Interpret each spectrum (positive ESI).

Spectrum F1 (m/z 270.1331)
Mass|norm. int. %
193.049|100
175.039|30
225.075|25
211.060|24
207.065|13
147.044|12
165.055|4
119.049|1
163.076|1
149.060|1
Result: Ion formula probably C13H20NO5+. Retention 3.2 min.
Annotated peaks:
147.044 C9H7O2+
175.039 C10H7O3+ (loss of C3H13NO2)
193.049 C10H9O4+ (loss of C3H11NO)
207.065 C11H11O4+ (loss of C2H9NO)
211.060 C10H11O5+ (loss of C3H9N)
225.075 C11H13O5+ (loss of C2H7N)

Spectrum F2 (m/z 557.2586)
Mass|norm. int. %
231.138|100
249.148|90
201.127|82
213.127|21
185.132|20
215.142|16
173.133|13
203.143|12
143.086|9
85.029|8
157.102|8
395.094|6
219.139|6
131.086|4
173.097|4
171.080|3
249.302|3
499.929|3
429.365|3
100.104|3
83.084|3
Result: The ion is C27H41O12+. Retention 3.4 min.
Annotated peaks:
85.029 C4H5O2+
131.086 C10H11+
143.086 C11H11+
157.102 C12H13+
173.097 C12H13O+
173.133 C13H17+
185.132 C14H17+
201.127 C14H17O+
203.143 C14H19O+
213.127 C15H17O+
219.139 C14H19O2+
231.138 C15H19O2+
249.148 C15H21O3+

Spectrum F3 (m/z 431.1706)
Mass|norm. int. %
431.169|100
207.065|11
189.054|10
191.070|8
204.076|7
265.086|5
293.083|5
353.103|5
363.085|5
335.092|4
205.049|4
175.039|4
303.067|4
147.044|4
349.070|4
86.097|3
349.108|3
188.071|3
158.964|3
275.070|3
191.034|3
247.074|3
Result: No annotation. Retention 3.4 min.

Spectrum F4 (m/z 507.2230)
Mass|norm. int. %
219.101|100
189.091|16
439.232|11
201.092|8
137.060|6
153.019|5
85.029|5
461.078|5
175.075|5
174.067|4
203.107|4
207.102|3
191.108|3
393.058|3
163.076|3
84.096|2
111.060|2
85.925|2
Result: C26H35O10+; most likely C26H34O10 as [M+H]+. No structure assigned. Retention 3.4 min.
Structure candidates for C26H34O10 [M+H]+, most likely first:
Aviculin, COc1cc(C2c3cc(O)c(OC)cc3CC(CO)C2COC2OC(C)C(O)C(O)C2O)ccc1O (0.17)
not listed (0.83)
Annotated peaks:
85.029 C4H5O2+
137.060 C8H9O2+
153.019 C7H5O4+
175.075 C11H11O2+
189.091 C12H13O2+
201.092 C13H13O2+
219.101 C13H15O3+

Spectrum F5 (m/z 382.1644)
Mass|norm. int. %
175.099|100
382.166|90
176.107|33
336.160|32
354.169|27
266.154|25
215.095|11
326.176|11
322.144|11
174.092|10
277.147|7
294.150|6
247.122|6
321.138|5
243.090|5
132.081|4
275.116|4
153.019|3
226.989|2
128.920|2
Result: The ion is C22H24NO5+. Retention 3.5 min.
Annotated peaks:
132.081 C9H10N+
174.092 C11H12NO+
175.099 C11H13NO+•
176.107 C11H14NO+
215.095 C13H13NO2+•
266.154 C18H20NO+
294.150 C19H20NO2+ (loss of C3H4O3)
322.144 C20H20NO3+ (loss of C2H4O2)
326.176 C20H24NO3+ (loss of C2O2)
336.160 C21H22NO3+ (loss of CH2O2)
354.169 C21H24NO4+ (loss of CO)
382.166 C22H24NO5+ precursor

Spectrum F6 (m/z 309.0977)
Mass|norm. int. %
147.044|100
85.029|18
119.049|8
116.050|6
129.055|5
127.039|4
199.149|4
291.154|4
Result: The ion is C15H17O7+. Retention 3.5 min.
Annotated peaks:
85.029 C4H5O2+
119.049 C8H7O+
127.039 C6H7O3+
129.055 C6H9O3+
147.044 C9H7O2+

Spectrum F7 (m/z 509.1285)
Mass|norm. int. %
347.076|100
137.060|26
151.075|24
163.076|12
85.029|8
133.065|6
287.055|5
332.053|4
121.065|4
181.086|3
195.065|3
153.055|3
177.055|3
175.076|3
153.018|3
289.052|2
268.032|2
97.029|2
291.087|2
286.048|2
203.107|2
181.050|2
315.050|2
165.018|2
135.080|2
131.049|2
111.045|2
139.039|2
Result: C23H25O13+; most likely C23H24O13 as [M+H]+. No structure assigned. Likely class: Flavonoids. Retention 3.6 min.
Structure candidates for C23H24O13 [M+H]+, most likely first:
Syringetin-3-O-glucoside, COc1cc(-c2oc3cc(O)cc(O)c3c(=O)c2OC2OC(CO)C(O)C(O)C2O)cc(OC)c1O (0.30)
not listed (0.70)
Annotated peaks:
85.029 C4H5O2+
133.065 C9H9O+
137.060 C8H9O2+
151.075 C9H11O2+
163.076 C10H11O2+
287.055 C15H11O6+
347.076 C17H15O8+

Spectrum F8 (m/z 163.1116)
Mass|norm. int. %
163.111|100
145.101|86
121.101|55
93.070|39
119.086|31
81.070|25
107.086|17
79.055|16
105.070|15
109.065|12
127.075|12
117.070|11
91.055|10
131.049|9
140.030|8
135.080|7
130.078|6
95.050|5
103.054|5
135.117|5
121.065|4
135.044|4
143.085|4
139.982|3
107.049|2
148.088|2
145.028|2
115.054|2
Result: The ion is C11H15O+. Retention 3.6 min.
Annotated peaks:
79.055 C6H7+ (loss of C5H8O)
81.070 C6H9+ (loss of C5H6O)
91.055 C7H7+ (loss of C4H8O)
93.070 C7H9+ (loss of C4H6O)
95.050 C6H7O+ (loss of C5H8)
103.054 C8H7+ (loss of C3H8O)
105.070 C8H9+ (loss of C3H6O)
107.086 C8H11+ (loss of C3H4O)
109.065 C7H9O+ (loss of C4H6)
117.070 C9H9+ (loss of C2H6O)
119.086 C9H11+ (loss of C2H4O)
121.065 C8H9O+ (loss of C3H6)
121.101 C9H13+ (loss of C2H2O)
135.080 C9H11O+ (loss of C2H4)
135.117 C10H15+ (loss of CO)
145.101 C11H13+ (loss of H2O)
163.111 C11H15O+ precursor

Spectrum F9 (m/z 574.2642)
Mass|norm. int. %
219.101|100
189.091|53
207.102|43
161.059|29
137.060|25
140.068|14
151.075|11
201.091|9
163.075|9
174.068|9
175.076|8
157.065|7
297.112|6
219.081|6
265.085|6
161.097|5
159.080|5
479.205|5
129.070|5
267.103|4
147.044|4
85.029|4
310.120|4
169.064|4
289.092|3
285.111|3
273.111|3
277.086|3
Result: C30H40NO10+; most likely C30H36O10 as [M+NH4]+. No structure assigned. Retention 3.8 min.
Structure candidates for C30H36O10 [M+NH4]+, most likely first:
COc1cc(C(O)C(CO)Oc2ccc(C3Oc4c(OC)cc(CCCO)cc4C3CO)cc2OC)ccc1O (0.19)
not listed (0.81)
Annotated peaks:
129.070 C10H9+
137.060 C8H9O2+
147.044 C9H7O2+
151.075 C9H11O2+
157.065 C11H9O+
159.080 C11H11O+
161.059 C10H9O2+
161.097 C11H13O+
163.075 C10H11O2+
175.076 C11H11O2+
189.091 C12H13O2+
201.091 C13H13O2+
207.102 C12H15O3+
219.081 C16H11O+
219.101 C13H15O3+
297.112 C18H17O4+

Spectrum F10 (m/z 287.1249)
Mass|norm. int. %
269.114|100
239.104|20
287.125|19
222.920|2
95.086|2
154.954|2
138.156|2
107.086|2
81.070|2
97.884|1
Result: C15H20NaO4+; most likely C15H20O4 as [M+Na]+. No structure assigned. Retention 3.9 min.
Annotated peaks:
239.104 C14H16NaO2+ (loss of CH4O2)
269.114 C15H18NaO3+ (loss of H2O)
287.125 C15H20NaO4+ precursor

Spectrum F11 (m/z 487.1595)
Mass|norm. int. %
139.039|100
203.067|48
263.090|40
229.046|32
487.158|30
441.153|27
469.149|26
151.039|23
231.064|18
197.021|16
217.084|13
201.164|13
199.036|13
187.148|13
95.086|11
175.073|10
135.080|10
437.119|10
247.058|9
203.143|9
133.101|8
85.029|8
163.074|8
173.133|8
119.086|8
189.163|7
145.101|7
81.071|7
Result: Level 4: C19H19FN10O5 | [M+H]+. Retention 3.9 min.
Annotated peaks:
81.071 C6H9+
85.029 C4H5O2+
95.086 C7H11+
133.101 C10H13+
135.080 C9H11O+
139.039 C7H7O3+
145.101 C11H13+
151.039 C8H7O3+
229.046 C9H5N6O2+
441.153 C18H19N9O5+•
469.149 C19H18FN10O4+ (loss of H2O)
487.158 C19H20FN10O5+ precursor

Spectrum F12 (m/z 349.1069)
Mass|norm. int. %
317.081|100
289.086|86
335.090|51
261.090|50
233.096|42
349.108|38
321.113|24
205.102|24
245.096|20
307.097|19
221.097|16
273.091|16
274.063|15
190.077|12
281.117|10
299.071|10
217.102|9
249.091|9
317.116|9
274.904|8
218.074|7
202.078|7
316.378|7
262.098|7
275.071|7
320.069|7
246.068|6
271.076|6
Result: The ion is C21H17O5+. Retention 4.0 min.
Annotated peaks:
190.077 C15H10+•
205.102 C16H13+
217.102 C17H13+
221.097 C16H13O+
233.096 C17H13O+
245.096 C18H13O+
249.091 C17H13O2+
261.090 C18H13O2+ (loss of C3H4O3)
271.076 C19H11O2+ (loss of C2H6O3)
273.091 C19H13O2+ (loss of C2H4O3)
274.063 C18H10O3+•
275.071 C18H11O3+ (loss of C3H6O2)
289.086 C19H13O3+ (loss of C2H4O2)
299.071 C20H11O3+ (loss of CH6O2)
307.097 C19H15O4+ (loss of C2H2O)
317.081 C20H13O4+ (loss of CH4O)
321.113 C20H17O4+ (loss of CO)
349.108 C21H17O5+ precursor

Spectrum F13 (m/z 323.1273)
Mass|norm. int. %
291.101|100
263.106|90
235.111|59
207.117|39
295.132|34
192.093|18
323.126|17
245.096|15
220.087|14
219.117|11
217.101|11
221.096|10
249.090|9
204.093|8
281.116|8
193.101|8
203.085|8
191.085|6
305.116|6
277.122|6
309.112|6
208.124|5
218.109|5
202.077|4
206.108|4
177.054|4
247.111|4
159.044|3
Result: The ion is C20H19O4+. Retention 4.1 min.
Annotated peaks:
191.085 C15H11+
193.101 C15H13+
203.085 C16H11+
207.117 C16H15+
217.101 C17H13+
219.117 C17H15+
221.096 C16H13O+
235.111 C17H15O+ (loss of C3H4O3)
245.096 C18H13O+ (loss of C2H6O3)
249.090 C17H13O2+ (loss of C3H6O2)
263.106 C18H15O2+ (loss of C2H4O2)
277.122 C19H17O2+ (loss of CH2O2)
291.101 C19H15O3+ (loss of CH4O)
309.112 C19H17O4+ (loss of CH2)
323.126 C20H19O4+ precursor

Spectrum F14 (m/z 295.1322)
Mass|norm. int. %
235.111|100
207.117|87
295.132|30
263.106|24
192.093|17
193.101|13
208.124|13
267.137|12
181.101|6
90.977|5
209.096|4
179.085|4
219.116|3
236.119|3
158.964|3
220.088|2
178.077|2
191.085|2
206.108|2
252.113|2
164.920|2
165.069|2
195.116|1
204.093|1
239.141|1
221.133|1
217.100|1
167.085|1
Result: The ion is C19H19O3+. Co-elutes with F13, which gives this ion as a fragment: possibly formed in the source. Retention 4.1 min.
Annotated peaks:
181.101 C14H13+
192.093 C15H12+•
193.101 C15H13+
207.117 C16H15+ (loss of C3H4O3)
208.124 C16H16+•
209.096 C15H13O+ (loss of C4H6O2)
235.111 C17H15O+ (loss of C2H4O2)
263.106 C18H15O2+ (loss of CH4O)
267.137 C18H19O2+ (loss of CO)
295.132 C19H19O3+ precursor

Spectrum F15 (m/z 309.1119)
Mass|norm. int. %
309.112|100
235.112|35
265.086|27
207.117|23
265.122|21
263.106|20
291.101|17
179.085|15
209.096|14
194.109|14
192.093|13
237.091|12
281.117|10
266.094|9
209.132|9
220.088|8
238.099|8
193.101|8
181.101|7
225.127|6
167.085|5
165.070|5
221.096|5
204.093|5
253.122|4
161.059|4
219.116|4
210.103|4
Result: The ion is C19H17O4+. Retention 4.1 min.
Annotated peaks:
161.059 C10H9O2+
165.070 C13H9+
167.085 C13H11+
179.085 C14H11+
181.101 C14H13+
192.093 C15H12+•
193.101 C15H13+
194.109 C15H14+•
204.093 C16H12+•
207.117 C16H15+
209.096 C15H13O+
209.132 C16H17+ (loss of C3O4)
210.103 C15H14O+•
220.088 C16H12O+•
221.096 C16H13O+ (loss of C3H4O3)
225.127 C16H17O+ (loss of C3O3)
235.112 C17H15O+ (loss of C2H2O3)
237.091 C16H13O2+ (loss of C3H4O2)
238.099 C16H14O2+•
253.122 C17H17O2+ (loss of C2O2)
263.106 C18H15O2+ (loss of CH2O2)
265.086 C17H13O3+ (loss of C2H4O)
265.122 C18H17O2+ (loss of CO2)
266.094 C17H14O3+•
281.117 C18H17O3+ (loss of CO)
291.101 C19H15O3+ (loss of H2O)
309.112 C19H17O4+ precursor

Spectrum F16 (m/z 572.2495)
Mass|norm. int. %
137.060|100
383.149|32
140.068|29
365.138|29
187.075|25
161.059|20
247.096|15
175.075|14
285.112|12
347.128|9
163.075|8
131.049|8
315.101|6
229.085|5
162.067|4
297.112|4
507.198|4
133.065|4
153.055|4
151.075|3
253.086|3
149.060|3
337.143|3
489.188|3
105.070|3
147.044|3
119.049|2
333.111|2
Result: C30H38NO10+; most likely C30H34O10 as [M+NH4]+. No structure assigned. Retention 4.2 min.
Annotated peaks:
131.049 C9H7O+
137.060 C8H9O2+
161.059 C10H9O2+
163.075 C10H11O2+
175.075 C11H11O2+
187.075 C12H11O2+
229.085 C14H13O3+
247.096 C14H15O4+
285.112 C17H17O4+
297.112 C18H17O4+
347.128 C22H19O4+
365.138 C22H21O5+
383.149 C22H23O6+

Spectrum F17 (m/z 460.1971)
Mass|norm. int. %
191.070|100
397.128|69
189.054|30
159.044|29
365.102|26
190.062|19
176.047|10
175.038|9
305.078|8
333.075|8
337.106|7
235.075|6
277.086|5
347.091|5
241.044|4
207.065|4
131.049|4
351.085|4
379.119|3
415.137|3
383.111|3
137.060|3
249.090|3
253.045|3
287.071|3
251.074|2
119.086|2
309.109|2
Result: C24H30NO8+; most likely C24H26O8 as [M+NH4]+. No structure assigned. Retention 4.3 min.
Annotated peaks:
159.044 C10H7O2+
175.038 C10H7O3+
189.054 C11H9O3+
190.062 C11H10O3+•
191.070 C11H11O3+
235.075 C16H11O2+
347.091 C21H15O5+
365.102 C21H17O6+ (loss of C3H13NO2)
397.128 C22H21O7+ (loss of C2H9NO)

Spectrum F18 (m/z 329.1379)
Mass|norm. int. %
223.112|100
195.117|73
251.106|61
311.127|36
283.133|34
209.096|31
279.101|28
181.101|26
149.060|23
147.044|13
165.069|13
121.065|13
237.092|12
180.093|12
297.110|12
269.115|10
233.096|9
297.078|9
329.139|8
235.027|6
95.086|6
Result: The ion is C19H21O5+. Retention 4.6 min.
Annotated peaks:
95.086 C7H11+
121.065 C8H9O+
147.044 C9H7O2+
149.060 C9H9O2+
165.069 C13H9+
180.093 C14H12+•
181.101 C14H13+
195.117 C15H15+
209.096 C15H13O+
223.112 C16H15O+
233.096 C17H13O+ (loss of C2H8O4)
237.092 C16H13O2+ (loss of C3H8O3)
251.106 C17H15O2+ (loss of C2H6O3)
279.101 C18H15O3+ (loss of CH6O2)
283.133 C18H19O3+ (loss of CH2O2)
329.139 C19H21O5+ precursor

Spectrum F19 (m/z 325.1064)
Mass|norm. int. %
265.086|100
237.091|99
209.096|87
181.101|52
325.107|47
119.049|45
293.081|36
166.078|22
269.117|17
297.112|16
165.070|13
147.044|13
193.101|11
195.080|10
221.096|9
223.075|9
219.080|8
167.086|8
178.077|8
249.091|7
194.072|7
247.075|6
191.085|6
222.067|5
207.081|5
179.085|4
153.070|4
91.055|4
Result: The ion is C19H17O5+. Retention 4.6 min.
Annotated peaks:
119.049 C8H7O+
147.044 C9H7O2+
153.070 C12H9+
165.070 C13H9+
166.078 C13H10+•
167.086 C13H11+
179.085 C14H11+
181.101 C14H13+
191.085 C15H11+
193.101 C15H13+
195.080 C14H11O+
207.081 C15H11O+
209.096 C15H13O+
219.080 C16H11O+
221.096 C16H13O+
223.075 C15H11O2+
237.091 C16H13O2+ (loss of C3H4O3)
247.075 C17H11O2+ (loss of C2H6O3)
249.091 C17H13O2+ (loss of C2H4O3)
265.086 C17H13O3+ (loss of C2H4O2)
269.117 C17H17O3+ (loss of C2O2)
293.081 C18H13O4+ (loss of CH4O)
297.112 C18H17O4+ (loss of CO)
325.107 C19H17O5+ precursor

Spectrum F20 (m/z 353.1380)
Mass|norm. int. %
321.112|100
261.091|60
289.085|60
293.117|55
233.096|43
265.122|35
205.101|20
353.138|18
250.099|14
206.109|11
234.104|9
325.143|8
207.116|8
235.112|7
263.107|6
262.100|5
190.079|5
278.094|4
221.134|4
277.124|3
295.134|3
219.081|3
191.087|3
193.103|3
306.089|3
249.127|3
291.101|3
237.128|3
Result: The ion is C21H21O5+. Retention 4.6 min.
Annotated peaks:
205.101 C16H13+
206.109 C16H14+•
207.116 C16H15+
233.096 C17H13O+
235.112 C17H15O+
250.099 C17H14O2+•
261.091 C18H13O2+ (loss of C3H8O3)
263.107 C18H15O2+ (loss of C3H6O3)
265.122 C18H17O2+ (loss of C3H4O3)
289.085 C19H13O3+ (loss of C2H8O2)
293.117 C19H17O3+ (loss of C2H4O2)
321.112 C20H17O4+ (loss of CH4O)
325.143 C20H21O4+ (loss of CO)
353.138 C21H21O5+ precursor

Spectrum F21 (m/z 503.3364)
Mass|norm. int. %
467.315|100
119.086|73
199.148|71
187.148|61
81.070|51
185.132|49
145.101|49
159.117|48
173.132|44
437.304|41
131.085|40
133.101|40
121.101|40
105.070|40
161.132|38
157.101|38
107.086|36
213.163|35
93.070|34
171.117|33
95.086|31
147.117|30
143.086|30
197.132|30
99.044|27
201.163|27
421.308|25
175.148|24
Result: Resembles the [M+H]+ spectrum of Platicodigenin (CC1(C)CCC2(C(=O)O)C(O)CC3(C)C(=CCC4C5(C)CC(O)C(O)C(CO)(CO)C5CCC43C)C2C1, m/z 521.3473); the precursor differs by -H2O. That gives C30H47O6+. Reads as water lost: an anhydro form, or an in-source dehydration ion of the same compound. The link is tentative. Retention 4.7 min.
Annotated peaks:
81.070 C6H9+
93.070 C7H9+
95.086 C7H11+
105.070 C8H9+
107.086 C8H11+
119.086 C9H11+
121.101 C9H13+
131.085 C10H11+
133.101 C10H13+
143.086 C11H11+
145.101 C11H13+
147.117 C11H15+
157.101 C12H13+
159.117 C12H15+
161.132 C12H17+
171.117 C13H15+
173.132 C13H17+
175.148 C13H19+
185.132 C14H17+
187.148 C14H19+
199.148 C15H19+
213.163 C16H21+
437.304 C29H41O3+ (loss of CH6O3)
467.315 C30H43O4+ (loss of 2 H2O)

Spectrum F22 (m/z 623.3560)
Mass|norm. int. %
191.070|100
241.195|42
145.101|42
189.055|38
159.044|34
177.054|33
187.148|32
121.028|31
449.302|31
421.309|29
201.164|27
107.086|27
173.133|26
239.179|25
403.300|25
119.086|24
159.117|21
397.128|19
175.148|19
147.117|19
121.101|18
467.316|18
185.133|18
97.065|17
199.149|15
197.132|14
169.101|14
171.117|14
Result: The ion is C37H51O8+. Retention 4.7 min.
Annotated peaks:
97.065 C6H9O+
107.086 C8H11+
119.086 C9H11+
121.028 C7H5O2+
121.101 C9H13+
145.101 C11H13+
147.117 C11H15+
159.044 C10H7O2+
159.117 C12H15+
169.101 C13H13+
171.117 C13H15+
173.133 C13H17+
175.148 C13H19+
177.054 C10H9O3+
185.133 C14H17+
187.148 C14H19+
189.055 C11H9O3+
191.070 C11H11O3+
197.132 C15H17+
199.149 C15H19+
201.164 C15H21+
239.179 C18H23+
241.195 C18H25+
397.128 C22H21O7+
403.300 C29H39O+
467.316 C30H43O4+

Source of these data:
Source: Stachytarpheta cayennensis
Instrument: Q Exactive
Extract: methanol-water (4:1)
Latitude and longitude as deposited: 21.59 N, 157.96 W
Method: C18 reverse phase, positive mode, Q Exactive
Material: plant
Title: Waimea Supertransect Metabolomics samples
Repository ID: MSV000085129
